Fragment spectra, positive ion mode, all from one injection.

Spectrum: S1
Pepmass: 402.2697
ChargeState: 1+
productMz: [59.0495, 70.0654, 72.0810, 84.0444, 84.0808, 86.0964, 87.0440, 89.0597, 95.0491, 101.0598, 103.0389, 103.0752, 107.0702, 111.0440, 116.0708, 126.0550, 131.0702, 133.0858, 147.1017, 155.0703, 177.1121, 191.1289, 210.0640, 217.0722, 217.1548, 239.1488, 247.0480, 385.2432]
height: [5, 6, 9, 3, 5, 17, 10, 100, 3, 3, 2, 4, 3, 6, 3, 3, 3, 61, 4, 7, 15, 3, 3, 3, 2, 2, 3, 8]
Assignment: Ion C17H40NO9+, likely [M+NH4]+ of C17H36O9; structure open. Likely class: Organooxygen compounds. (p = 0.93). Elutes at 2.7 min.
Assigned peaks: 385.2432: C17H37O9+ (NH3 lost); 177.1121: C8H17O4+; 155.0703: C8H11O3+; 133.0858: C6H13O3+; 111.0440: C6H7O2+; 103.0752: C5H11O2+; 89.0597: C4H9O2+; 87.0440: C4H7O2+; 59.0495: C3H7O+
Structure candidates for C17H36O9 [M+NH4]+, most likely first: COCCOCCOCCOCCOCCOCCOCCOCCO (0.23); OCCOCCOCCOCCCOCCOCCOCCOCCO (in silico) (0.06); OCCOCCOCCCOCCOCCOCCOCCOCCO (in silico) (0.03); something else (0.68)

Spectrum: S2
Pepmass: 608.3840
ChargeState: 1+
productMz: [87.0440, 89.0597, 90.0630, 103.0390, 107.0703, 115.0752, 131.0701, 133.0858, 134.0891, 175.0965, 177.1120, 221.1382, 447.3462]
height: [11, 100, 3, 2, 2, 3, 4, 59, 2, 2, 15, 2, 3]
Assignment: Formula C26H54O14, ion [M+NH4]+. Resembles HO-PEG13-OH (OCCOCCOCCOCCOCCOCCOCCOCCOCCOCCOCCOCCOCCO) but not peak for peak; possibly an isomer. Elutes at 2.9 min.
Assigned peaks: 221.1382: C10H21O5+; 177.1120: C8H17O4+; 133.0858: C6H13O3+; 89.0597: C4H9O2+; 87.0440: C4H7O2+

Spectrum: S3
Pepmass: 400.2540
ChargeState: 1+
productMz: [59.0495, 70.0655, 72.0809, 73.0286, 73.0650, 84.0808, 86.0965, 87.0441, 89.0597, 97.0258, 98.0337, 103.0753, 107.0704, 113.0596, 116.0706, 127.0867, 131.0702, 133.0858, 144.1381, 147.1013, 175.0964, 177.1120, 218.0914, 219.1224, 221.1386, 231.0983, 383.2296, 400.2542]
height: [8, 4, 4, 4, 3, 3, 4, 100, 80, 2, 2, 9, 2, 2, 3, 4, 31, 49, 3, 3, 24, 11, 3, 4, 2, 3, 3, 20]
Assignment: Ion C17H38NO9+, likely [M+NH4]+ of C17H34O9; structure open. (p = 0.98). Elutes at 2.9 min.
Assigned peaks: 400.2542: C17H38NO9+ (precursor); 219.1224: C10H19O5+ (C7H19NO4 lost); 177.1120: C8H17O4+; 175.0964: C8H15O4+; 133.0858: C6H13O3+; 131.0702: C6H11O3+; 103.0753: C5H11O2+; 89.0597: C4H9O2+; 87.0441: C4H7O2+; 73.0286: C3H5O2+; 59.0495: C3H7O+
Structure candidates for C17H34O9 [M+NH4]+, most likely first: COCCOCCOCCOCCOCCOCCOCCC(=O)OC (0.30); something else (0.70)

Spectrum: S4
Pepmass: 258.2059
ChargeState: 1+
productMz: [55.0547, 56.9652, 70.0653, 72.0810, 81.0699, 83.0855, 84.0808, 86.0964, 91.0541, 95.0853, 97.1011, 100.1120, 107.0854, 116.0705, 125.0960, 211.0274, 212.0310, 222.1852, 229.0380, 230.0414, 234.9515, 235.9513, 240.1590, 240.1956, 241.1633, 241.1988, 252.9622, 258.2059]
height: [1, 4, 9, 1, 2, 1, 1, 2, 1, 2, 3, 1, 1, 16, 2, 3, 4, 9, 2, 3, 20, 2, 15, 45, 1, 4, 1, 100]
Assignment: The ion is C14H28NO3+. (p = 0.99). Elutes at 2.8 min.
Assigned peaks: 258.2059: C14H28NO3+ (precursor); 240.1956: C14H26NO2+ (H2O lost); 222.1852: C14H24NO+ (2 H2O lost); 125.0960: C8H13O+ (C6H15NO2 lost); 116.0705: C5H10NO2+ (C9H18O lost); 97.1011: C7H13+ (C7H15NO3 lost); 95.0853: C7H11+ (C7H17NO3 lost); 86.0964: C5H12N+ (C9H16O3 lost); 81.0699: C6H9+ (C8H19NO3 lost); 70.0653: C4H8N+ (C10H20O3 lost)

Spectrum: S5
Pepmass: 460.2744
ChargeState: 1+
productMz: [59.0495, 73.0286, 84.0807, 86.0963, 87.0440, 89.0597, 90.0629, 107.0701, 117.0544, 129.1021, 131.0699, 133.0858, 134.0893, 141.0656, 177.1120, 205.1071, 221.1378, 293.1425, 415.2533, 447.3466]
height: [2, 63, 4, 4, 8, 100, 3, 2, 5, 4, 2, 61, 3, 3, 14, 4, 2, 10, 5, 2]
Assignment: Ion C19H42NO11+, likely [M+NH4]+ of C19H38O11; structure open. Likely class: Carboxylic acids and derivatives. (p = 0.96). Elutes at 2.9 min.
Assigned peaks: 415.2533: C18H39O10+ (CH3NO lost); 205.1071: C9H17O5+; 177.1120: C8H17O4+; 133.0858: C6H13O3+; 117.0544: C5H9O3+; 89.0597: C4H9O2+; 87.0440: C4H7O2+; 73.0286: C3H5O2+
Structure candidates for C19H38O11 [M+NH4]+, most likely first: O=COCCOCCOCCOCCOCCOCCOCCOCCOCCO (in silico) (0.21); something else (0.79)

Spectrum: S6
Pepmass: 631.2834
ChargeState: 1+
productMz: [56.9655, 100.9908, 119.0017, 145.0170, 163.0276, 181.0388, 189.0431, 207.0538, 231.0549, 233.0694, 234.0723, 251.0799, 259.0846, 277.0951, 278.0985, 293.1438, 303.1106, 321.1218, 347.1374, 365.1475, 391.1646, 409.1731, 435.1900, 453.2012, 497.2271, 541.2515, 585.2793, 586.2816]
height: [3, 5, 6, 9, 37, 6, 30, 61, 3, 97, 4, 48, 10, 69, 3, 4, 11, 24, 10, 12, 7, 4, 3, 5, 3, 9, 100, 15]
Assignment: Unassigned. Elutes at 2.9 min.

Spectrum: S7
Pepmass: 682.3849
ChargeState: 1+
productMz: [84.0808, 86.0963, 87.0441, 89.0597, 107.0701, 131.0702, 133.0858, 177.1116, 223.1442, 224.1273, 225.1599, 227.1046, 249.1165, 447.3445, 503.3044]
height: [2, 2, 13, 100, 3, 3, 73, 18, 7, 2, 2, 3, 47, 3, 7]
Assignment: Ion C28H60NO17+, likely [M+NH4]+ of C28H56O17; structure open. Likely class: Organooxygen compounds. (p = 0.91). Elutes at 2.7 min.
Assigned peaks: 503.3044: C22H47O12+ (C6H13NO5 lost); 177.1116: C8H17O4+; 133.0858: C6H13O3+; 89.0597: C4H9O2+; 87.0441: C4H7O2+
Structure candidates for C28H56O17 [M+NH4]+, most likely first: OCCOCCOCCOCCOCCOCCOCCOCCOCCOCCOCCOC1OC(CO)C(O)C(O)C1O (in silico) (0.16); something else (0.84)

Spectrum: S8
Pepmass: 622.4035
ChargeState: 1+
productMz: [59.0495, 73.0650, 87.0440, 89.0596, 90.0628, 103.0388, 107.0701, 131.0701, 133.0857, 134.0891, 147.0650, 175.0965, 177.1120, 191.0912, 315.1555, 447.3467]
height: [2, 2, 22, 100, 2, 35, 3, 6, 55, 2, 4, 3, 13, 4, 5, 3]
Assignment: Ion C27H60NO14+, likely [M+NH4]+ of C27H56O14; structure open. Likely class: Organooxygen compounds. (p = 0.93). Elutes at 3.0 min.
Assigned peaks: 191.0912: C8H15O5+; 177.1120: C8H17O4+; 147.0650: C6H11O4+; 133.0857: C6H13O3+; 131.0701: C6H11O3+; 103.0388: C4H7O3+; 89.0596: C4H9O2+; 87.0440: C4H7O2+
Structure candidates for C27H56O14 [M+NH4]+, most likely first: COCCOCCOCCOCCOCCOCCOCCOCCOCCOCCOCCOCCOCCO (0.30); CC(O)COCCOCCOCCOCCOCCOCCOCCOCCOCCOCCOCCOCCO (in silico) (0.04); something else (0.66)

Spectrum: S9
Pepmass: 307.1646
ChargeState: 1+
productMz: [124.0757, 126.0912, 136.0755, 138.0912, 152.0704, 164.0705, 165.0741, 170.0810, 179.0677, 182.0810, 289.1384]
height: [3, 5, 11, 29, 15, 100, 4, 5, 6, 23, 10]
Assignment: The ion is C16H23N2O4+. (p = 0.99). Elutes at 3.0 min.
Assigned peaks: 182.0810: C9H12NO3+ (C7H11NO lost); 170.0810: C8H12NO3+ (C8H11NO lost); 164.0705: C9H10NO2+ (C7H13NO2 lost); 152.0704: C8H10NO2+ (C8H13NO2 lost); 138.0912: C8H12NO+ (C8H11NO3 lost); 136.0755: C8H10NO+ (C8H13NO3 lost); 126.0912: C7H12NO+ (C9H11NO3 lost)

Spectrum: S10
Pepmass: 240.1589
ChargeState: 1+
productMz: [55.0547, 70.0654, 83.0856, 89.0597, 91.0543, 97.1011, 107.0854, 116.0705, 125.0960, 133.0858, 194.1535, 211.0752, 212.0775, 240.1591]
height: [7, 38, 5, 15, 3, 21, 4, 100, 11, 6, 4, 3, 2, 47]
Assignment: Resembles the [M+H-H2O]+ spectrum of 3-hydroxylauroyl proline (CCCCCCCCCC(O)CC(=O)N1CCCC1C(=O)O, m/z 296.2220); the precursor differs by -C4H8. (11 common, 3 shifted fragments) Ion formula C13H22NO3+. The link is tentative. Possibly an in-source product of S4. Elutes at 2.8 min.
Assigned peaks: 240.1591: C13H22NO3+ (precursor); 194.1535: C12H20NO+ (CH2O2 lost); 125.0960: C8H13O+ (C5H9NO2 lost); 116.0705: C5H10NO2+ (C8H12O lost); 107.0854: C8H11+ (C5H11NO3 lost); 97.1011: C7H13+ (C6H9NO3 lost); 83.0856: C6H11+ (C7H11NO3 lost); 70.0654: C4H8N+ (C9H14O3 lost); 55.0547: C4H7+ (C9H15NO3 lost)

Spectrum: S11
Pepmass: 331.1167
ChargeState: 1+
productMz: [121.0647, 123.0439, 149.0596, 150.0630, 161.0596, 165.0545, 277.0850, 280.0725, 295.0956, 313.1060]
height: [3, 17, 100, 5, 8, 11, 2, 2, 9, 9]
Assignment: Ion C18H19O6+, likely [M+H]+ of C18H18O6; structure open. (p = 0.99). Elutes at 2.9 min.
Assigned peaks: 313.1060: C18H17O5+ (H2O lost); 295.0956: C18H15O4+ (2 H2O lost); 165.0545: C9H9O3+ (C9H10O3 lost); 161.0596: C10H9O2+ (C8H10O4 lost); 149.0596: C9H9O2+ (C9H10O4 lost); 123.0439: C7H7O2+
Structure candidates for C18H18O6 [M+H]+, most likely first: 3,4-bis[(3,4-dihydroxyphenyl)methyl]oxolan-2-one, O=C1OCC(Cc2ccc(O)c(O)c2)C1Cc1ccc(O)c(O)c1 (0.13); O=C1OCC(Cc2cc(O)cc(O)c2)C1Cc1cc(O)cc(O)c1 (in silico) (0.06); something else (0.81)

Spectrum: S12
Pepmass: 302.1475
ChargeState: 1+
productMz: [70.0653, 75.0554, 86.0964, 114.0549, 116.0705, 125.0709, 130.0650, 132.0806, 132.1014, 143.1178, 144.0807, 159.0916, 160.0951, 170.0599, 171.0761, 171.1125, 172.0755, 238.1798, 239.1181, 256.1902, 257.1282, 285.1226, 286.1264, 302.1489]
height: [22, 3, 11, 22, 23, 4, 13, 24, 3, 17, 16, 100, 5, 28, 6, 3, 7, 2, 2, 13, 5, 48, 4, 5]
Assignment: trp-pro, NC(Cc1c[nH]c2ccccc12)C(=O)N1CCCC1C(=O)O or a close isomer (C16H19N3O3, [M+H]+). Likely class: Carboxylic acids and derivatives. (p = 0.92). Elutes at 2.6 min.
Assigned peaks: 302.1489: C16H20N3O3+ (precursor); 285.1226: C16H17N2O3+ (NH3 lost); 257.1282: C15H17N2O2+ (CH3NO lost); 172.0755: C11H10NO+ (C5H10N2O2 lost); 171.0761: C7H11N2O3+ (C9H9N lost); 170.0599: C11H8NO+ (C5H12N2O2 lost); 159.0916: C10H11N2+ (C6H9NO3 lost); 144.0807: C10H10N+ (C6H10N2O3 lost); 143.1178: C7H15N2O+ (C9H5NO2 lost); 132.0806: C9H10N+ (C7H10N2O3 lost); 130.0650: C9H8N+ (C7H12N2O3 lost); 116.0705: C5H10NO2+ (C11H10N2O lost); 114.0549: C5H8NO2+ (C11H12N2O lost); 86.0964: C5H12N+; 70.0653: C4H8N+
Structure candidates for C16H19N3O3 [M+H]+, most likely first: trp-pro, NC(Cc1c[nH]c2ccccc12)C(=O)N1CCCC1C(=O)O (0.92); something else (0.08)

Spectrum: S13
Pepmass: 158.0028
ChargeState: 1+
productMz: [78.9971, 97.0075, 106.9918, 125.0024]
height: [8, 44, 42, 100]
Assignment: Unknown. Elutes at 3.0 min.

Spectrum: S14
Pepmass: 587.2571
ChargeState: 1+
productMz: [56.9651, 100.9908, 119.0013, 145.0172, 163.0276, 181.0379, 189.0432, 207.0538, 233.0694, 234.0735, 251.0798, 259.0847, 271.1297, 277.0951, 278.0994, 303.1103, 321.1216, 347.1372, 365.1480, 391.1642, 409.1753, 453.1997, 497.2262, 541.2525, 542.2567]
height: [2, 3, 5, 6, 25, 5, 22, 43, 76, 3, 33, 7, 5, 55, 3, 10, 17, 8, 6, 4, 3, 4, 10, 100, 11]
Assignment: Not annotated. Elutes at 2.8 min.

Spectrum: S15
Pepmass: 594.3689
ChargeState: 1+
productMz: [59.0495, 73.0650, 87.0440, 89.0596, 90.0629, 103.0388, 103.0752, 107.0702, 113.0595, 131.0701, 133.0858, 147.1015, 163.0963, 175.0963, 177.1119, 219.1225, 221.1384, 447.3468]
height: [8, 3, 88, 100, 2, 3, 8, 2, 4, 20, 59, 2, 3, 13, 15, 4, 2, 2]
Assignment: Ion C25H56NO14+, likely [M+NH4]+ of C25H52O14; structure open. (p = 0.81). Elutes at 3.0 min.
Assigned peaks: 177.1119: C8H17O4+; 175.0963: C8H15O4+; 133.0858: C6H13O3+; 131.0701: C6H11O3+; 103.0752: C5H11O2+; 89.0596: C4H9O2+; 87.0440: C4H7O2+; 59.0495: C3H7O+

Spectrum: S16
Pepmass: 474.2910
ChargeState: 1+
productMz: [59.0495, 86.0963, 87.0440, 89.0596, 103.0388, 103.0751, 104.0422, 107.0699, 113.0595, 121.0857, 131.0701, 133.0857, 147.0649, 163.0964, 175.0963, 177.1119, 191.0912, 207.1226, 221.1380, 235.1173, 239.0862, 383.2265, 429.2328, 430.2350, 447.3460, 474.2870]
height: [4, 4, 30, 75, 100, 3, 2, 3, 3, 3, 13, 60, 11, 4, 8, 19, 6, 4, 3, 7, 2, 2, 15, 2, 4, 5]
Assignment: Ion C20H44NO11+, likely [M+NH4]+ of C20H40O11; structure open. (p = 0.98). Elutes at 2.6 min.
Assigned peaks: 474.2870: C20H44NO11+ (precursor); 429.2328: C18H37O11+ (C2H7N lost); 235.1173: C10H19O6+; 207.1226: C9H19O5+; 191.0912: C8H15O5+; 177.1119: C8H17O4+; 175.0963: C8H15O4+; 163.0964: C7H15O4+; 147.0649: C6H11O4+; 133.0857: C6H13O3+; 131.0701: C6H11O3+; 103.0388: C4H7O3+; 89.0596: C4H9O2+; 87.0440: C4H7O2+
Structure candidates for C20H40O11 [M+NH4]+, most likely first: CCOC(=O)COCCOCCOCCOCCOCCOCCOCCOCCO (in silico) (0.19); something else (0.81)

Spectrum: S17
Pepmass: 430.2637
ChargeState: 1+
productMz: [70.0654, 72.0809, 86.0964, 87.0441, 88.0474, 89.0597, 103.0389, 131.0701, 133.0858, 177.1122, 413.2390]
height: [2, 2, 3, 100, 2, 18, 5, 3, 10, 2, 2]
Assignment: Ion C18H40NO10+, likely [M+NH4]+ of C18H36O10; structure open. (p = 1.00). Elutes at 2.9 min.
Assigned peaks: 133.0858: C6H13O3+; 103.0389: C4H7O3+; 89.0597: C4H9O2+; 87.0441: C4H7O2+
Structure candidates for C18H36O10 [M+NH4]+, most likely first: CC(=O)OCCOCCOCCOCCOCCOCCOCCOCCO (in silico) (0.19); OCCOCCOCCOC=COCCOCCOCCOCCOCCO (0.04); something else (0.77)

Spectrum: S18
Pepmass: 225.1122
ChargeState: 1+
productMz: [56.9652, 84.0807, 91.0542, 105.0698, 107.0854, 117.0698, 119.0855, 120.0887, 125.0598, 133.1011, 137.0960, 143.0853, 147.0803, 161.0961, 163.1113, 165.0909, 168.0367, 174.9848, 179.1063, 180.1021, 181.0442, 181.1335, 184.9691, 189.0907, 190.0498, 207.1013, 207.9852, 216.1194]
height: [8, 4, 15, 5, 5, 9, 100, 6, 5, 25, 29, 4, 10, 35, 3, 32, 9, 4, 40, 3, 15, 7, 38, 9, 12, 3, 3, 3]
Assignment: The ion is C12H17O4+. (p = 1.00). Elutes at 2.6 min.
Assigned peaks: 189.0907: C12H13O2+ (2 H2O lost); 179.1063: C11H15O2+ (CH2O2 lost); 165.0909: C10H13O2+ (C2H4O2 lost); 161.0961: C11H13O+ (CH2O2 + H2O lost); 147.0803: C10H11O+ (C2H6O3 lost); 137.0960: C9H13O+ (C3H4O3 lost); 133.1011: C10H13+ (C2H4O4 lost); 125.0598: C7H9O2+ (C5H8O2 lost); 119.0855: C9H11+ (C3H6O4 lost); 117.0698: C9H9+ (C3H8O4 lost); 107.0854: C8H11+ (C4H6O4 lost); 105.0698: C8H9+ (C4H8O4 lost); 91.0542: C7H7+ (C5H10O4 lost)

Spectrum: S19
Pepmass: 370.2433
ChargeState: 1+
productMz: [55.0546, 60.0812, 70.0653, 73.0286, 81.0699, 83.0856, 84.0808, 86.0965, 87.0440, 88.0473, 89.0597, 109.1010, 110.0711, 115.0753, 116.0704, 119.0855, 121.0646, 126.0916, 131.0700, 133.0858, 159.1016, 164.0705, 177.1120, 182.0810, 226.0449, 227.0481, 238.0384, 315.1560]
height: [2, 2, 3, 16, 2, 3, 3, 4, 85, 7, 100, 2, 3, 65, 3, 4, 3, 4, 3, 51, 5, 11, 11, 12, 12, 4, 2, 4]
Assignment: Ion C16H36NO8+, likely [M+NH4]+ of C16H32O8; structure open. (p = 0.96). Elutes at 2.8 min.
Assigned peaks: 182.0810: C9H12NO3+ (C7H24O5 lost); 177.1120: C8H17O4+ (C8H19NO4 lost); 164.0705: C9H10NO2+; 159.1016: C8H15O3+; 133.0858: C6H13O3+; 115.0753: C6H11O2+; 89.0597: C4H9O2+; 87.0440: C4H7O2+; 73.0286: C3H5O2+

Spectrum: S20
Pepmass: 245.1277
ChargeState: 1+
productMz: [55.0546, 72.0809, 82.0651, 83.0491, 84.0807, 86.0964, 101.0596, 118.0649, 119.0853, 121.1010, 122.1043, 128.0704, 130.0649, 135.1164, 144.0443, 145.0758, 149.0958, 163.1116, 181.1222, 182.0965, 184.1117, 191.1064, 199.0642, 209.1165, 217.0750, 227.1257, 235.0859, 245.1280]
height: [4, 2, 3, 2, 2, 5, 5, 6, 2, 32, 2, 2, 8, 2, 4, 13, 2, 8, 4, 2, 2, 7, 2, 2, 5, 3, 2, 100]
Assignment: The ion is C14H17N2O2+. (p = 1.00). Elutes at 2.6 min.
Assigned peaks: 245.1280: C14H17N2O2+ (precursor); 191.1064: C12H15O2+ (C2H2N2 lost); 184.1117: C13H14N+ (CH3NO2 lost); 182.0965: C13H12N+ (CH5NO2 lost); 163.1116: C11H15O+ (C3H2N2O lost); 149.0958: C10H13O+ (C4H4N2O lost); 145.0758: C9H9N2+ (C5H8O2 lost); 144.0443: C9H6NO+ (C5H11NO lost); 135.1164: C10H15+ (C4H2N2O2 lost); 130.0649: C9H8N+ (C5H9NO2 lost); 128.0704: C6H10NO2+ (C8H7N lost); 121.1010: C9H13+ (C5H4N2O2 lost); 119.0853: C9H11+ (C5H6N2O2 lost); 118.0649: C8H8N+ (C6H9NO2 lost); 101.0596: C5H9O2+ (C9H8N2 lost); 86.0964: C5H12N+ (C9H5NO2 lost); 84.0807: C5H10N+ (C9H7NO2 lost); 83.0491: C5H7O+ (C9H10N2O lost); 82.0651: C5H8N+ (C9H9NO2 lost); 72.0809: C4H10N+ (C10H7NO2 lost); 55.0546: C4H7+ (C10H10N2O2 lost)

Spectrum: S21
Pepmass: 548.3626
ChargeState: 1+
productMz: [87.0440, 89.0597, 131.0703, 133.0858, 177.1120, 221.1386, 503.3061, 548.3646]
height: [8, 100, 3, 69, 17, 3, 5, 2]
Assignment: Ion C24H54NO12+, likely [M+NH4]+ of C24H50O12; structure open. Likely class: Organooxygen compounds. (p = 0.95). Elutes at 2.8 min.
Assigned peaks: 548.3646: C24H54NO12+ (precursor); 503.3061: C22H47O12+ (C2H7N lost); 177.1120: C8H17O4+; 133.0858: C6H13O3+; 89.0597: C4H9O2+; 87.0440: C4H7O2+
Structure candidates for C24H50O12 [M+NH4]+, most likely first: CCOCCOCCOCCOCCOCCOCCOCCOCCOCCOCCOCCO (in silico) (0.13); something else (0.87)

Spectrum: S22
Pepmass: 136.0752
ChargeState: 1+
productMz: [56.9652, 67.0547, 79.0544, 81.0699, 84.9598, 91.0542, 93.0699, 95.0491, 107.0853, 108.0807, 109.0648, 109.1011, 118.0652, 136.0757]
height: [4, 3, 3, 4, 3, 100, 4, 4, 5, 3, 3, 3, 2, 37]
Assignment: The ion is C8H10NO+. (p = 1.00). Elutes at 2.8 min.
Assigned peaks: 136.0757: C8H10NO+ (precursor); 91.0542: C7H7+ (CH3NO lost); 81.0699: C6H9+ (C2HNO lost)

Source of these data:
Source: Homo sapiens
MS platform: Q Exactive
Study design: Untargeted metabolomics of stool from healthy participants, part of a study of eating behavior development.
Method: C18 RP-UHPLC, Q Exactive, positive mode
Material: stool
Clinical group: healthy
Extract: ethanol-water (9:1)
Project: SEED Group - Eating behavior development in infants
Tags: Metabolomics
